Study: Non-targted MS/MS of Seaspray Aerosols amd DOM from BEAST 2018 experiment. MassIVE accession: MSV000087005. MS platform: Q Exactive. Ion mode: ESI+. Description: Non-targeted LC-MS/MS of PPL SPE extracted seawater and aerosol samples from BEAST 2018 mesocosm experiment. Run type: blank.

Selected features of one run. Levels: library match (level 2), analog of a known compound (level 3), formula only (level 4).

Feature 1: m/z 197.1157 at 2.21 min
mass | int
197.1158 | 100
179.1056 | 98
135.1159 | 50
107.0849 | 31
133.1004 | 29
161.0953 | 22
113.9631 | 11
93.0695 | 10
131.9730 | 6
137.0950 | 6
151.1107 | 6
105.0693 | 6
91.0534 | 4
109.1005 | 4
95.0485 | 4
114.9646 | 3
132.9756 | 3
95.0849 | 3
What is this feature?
Peaks explained: 179.1056 C11H15O2+, 135.1159 C10H15+, 107.0849 C8H11+. [M+H]+ of Loliolide (C11H16O3); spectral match. CC1(C)CC(O)CC2(C)OC(=O)C=C12 Isomers are not excluded. (Organoheterocyclic compounds / Benzofurans)

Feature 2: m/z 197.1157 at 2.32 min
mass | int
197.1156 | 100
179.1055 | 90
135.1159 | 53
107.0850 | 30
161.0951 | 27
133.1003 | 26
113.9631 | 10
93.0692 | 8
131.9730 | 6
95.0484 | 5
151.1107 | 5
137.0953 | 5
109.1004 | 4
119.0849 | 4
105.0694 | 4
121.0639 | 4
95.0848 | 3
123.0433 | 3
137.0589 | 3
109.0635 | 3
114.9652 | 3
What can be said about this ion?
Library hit: Loliolide; C11H16O3; [M+H]+; CC1(C)CC(O)CC2(C)OC(=O)C=C12. Regioisomers cannot be ruled out by MS2.

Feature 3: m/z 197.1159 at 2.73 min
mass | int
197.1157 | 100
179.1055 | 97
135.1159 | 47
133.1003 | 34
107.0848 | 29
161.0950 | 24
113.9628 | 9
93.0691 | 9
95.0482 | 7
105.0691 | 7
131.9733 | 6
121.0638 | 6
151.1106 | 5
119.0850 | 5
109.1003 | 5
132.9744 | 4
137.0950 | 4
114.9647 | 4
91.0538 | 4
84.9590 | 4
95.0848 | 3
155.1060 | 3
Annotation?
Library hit: Loliolide; C11H16O3; [M+H]+; CC1(C)CC(O)CC2(C)OC(=O)C=C12. Regioisomers cannot be ruled out by MS2. Belongs to Organoheterocyclic compounds / Benzofurans.

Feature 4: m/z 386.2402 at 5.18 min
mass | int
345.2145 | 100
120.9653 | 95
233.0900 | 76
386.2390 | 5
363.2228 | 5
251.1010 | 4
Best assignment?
Ion formula C18H38NNaO4P+; adduct and structure open. Another ion of the same compound would help confirm this.

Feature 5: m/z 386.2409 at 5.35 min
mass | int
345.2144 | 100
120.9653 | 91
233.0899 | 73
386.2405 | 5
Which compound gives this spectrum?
Ion formula C18H38NNaO4P+; adduct and structure open. Another ion of the same compound would help confirm this.

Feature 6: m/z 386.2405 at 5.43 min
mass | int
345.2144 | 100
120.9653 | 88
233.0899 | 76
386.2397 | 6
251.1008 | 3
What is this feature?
Ion formula C18H38NNaO4P+; adduct and structure open. Another ion of the same compound would help confirm this.

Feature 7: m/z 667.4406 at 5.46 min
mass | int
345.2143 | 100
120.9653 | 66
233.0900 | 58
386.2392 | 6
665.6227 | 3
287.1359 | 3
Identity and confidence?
Ion formula C32H70NaO8P2+; adduct and structure open. Class: Organic phosphoric acids and derivatives.

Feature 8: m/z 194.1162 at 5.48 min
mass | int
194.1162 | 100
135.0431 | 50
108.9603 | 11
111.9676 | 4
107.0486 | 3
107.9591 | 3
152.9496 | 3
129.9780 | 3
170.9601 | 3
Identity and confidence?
Ion formula C11H16NO2+; adduct and structure open.
Candidates for C11H16NO2 [M]+, with the chance of each: 0.49 (4-carboxyphenyl)methyl-trimethylazanium, C[N+](C)(C)Cc1ccc(C(=O)O)cc1 | 0.51 not listed

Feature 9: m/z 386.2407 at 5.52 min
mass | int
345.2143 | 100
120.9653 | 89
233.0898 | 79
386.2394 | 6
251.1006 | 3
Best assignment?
Ion formula C18H38NNaO4P+; adduct and structure open. Another ion of the same compound would help confirm this.

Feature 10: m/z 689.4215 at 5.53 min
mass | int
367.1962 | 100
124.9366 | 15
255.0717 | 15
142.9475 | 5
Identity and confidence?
Level 4: C33H62ClF3N6O | [M+K]+.

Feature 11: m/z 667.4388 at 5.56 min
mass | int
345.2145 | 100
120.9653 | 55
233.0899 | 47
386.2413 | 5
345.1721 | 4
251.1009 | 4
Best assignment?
Fragments: 345.2145 C16H35NaO4P+, 233.0899 C8H19NaO4P+. Ion formula C32H70NaO8P2+; adduct and structure open. Class: Organic phosphoric acids and derivatives.

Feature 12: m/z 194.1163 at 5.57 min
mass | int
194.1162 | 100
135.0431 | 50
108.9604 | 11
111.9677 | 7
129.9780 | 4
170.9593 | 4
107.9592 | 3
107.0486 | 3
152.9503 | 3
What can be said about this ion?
Ion formula C11H16NO2+; adduct and structure open.
Candidates for C11H16NO2 [M]+, with the chance of each: 0.49 (4-carboxyphenyl)methyl-trimethylazanium, C[N+](C)(C)Cc1ccc(C(=O)O)cc1 | 0.51 not listed

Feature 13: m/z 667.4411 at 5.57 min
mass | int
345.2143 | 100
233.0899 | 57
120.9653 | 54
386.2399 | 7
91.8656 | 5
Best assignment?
Main product ions: 345.2143 C16H35NaO4P+, 233.0899 C8H19NaO4P+. Ion formula C32H70NaO8P2+; adduct and structure open.

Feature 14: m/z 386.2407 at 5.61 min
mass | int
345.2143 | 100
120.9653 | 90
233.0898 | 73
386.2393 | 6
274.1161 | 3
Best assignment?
Ion formula C18H38NNaO4P+; adduct and structure open. Another ion of the same compound would help confirm this.

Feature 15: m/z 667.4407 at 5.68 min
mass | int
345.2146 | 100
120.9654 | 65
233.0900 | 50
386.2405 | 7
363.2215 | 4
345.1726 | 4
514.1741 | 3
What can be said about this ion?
Ion formula C32H70NaO8P2+; adduct and structure open. Class: Organic phosphoric acids and derivatives.

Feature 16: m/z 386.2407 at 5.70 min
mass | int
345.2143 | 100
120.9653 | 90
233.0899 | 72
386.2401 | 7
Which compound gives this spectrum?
Ion formula C18H38NNaO4P+; adduct and structure open. Another ion of the same compound would help confirm this.

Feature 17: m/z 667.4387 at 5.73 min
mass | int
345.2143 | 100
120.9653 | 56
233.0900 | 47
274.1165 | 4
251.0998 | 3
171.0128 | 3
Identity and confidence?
Ion formula C32H70NaO8P2+; adduct and structure open.

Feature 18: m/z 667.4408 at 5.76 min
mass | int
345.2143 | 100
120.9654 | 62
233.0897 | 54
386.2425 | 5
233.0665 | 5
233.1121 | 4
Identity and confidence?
Ion formula C32H70NaO8P2+; adduct and structure open.

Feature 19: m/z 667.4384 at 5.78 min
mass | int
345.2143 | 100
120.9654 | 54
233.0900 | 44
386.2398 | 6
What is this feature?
Ion formula C32H70NaO8P2+; adduct and structure open. Class: Organic phosphoric acids and derivatives.

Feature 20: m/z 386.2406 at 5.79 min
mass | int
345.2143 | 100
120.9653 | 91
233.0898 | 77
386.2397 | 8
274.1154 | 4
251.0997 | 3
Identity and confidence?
Ion formula C18H38NNaO4P+; adduct and structure open. Another ion of the same compound would help confirm this.

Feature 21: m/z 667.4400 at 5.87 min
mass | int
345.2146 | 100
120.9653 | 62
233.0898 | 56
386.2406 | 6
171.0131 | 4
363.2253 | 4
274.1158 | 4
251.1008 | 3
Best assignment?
Ion formula C32H70NaO8P2+; adduct and structure open. Class: Organic phosphoric acids and derivatives.

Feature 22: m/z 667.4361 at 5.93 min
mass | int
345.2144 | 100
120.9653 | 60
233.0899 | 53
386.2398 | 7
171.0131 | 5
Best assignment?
Ion formula C32H70NaO8P2+; adduct and structure open. Class: Organic phosphoric acids and derivatives.

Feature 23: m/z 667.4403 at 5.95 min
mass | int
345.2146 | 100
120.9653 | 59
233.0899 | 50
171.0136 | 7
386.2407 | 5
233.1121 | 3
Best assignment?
Ion formula C32H70NaO8P2+; adduct and structure open. Class: Organic phosphoric acids and derivatives.

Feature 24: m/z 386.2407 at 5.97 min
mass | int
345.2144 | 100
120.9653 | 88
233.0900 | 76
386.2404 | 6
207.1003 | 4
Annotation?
Ion formula C18H38NNaO4P+; adduct and structure open. Another ion of the same compound would help confirm this.

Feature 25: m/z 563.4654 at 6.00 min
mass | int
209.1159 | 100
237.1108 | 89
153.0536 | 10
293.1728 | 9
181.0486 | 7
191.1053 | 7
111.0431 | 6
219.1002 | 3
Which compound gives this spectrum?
Ion formula C35H63O5+; adduct and structure open.
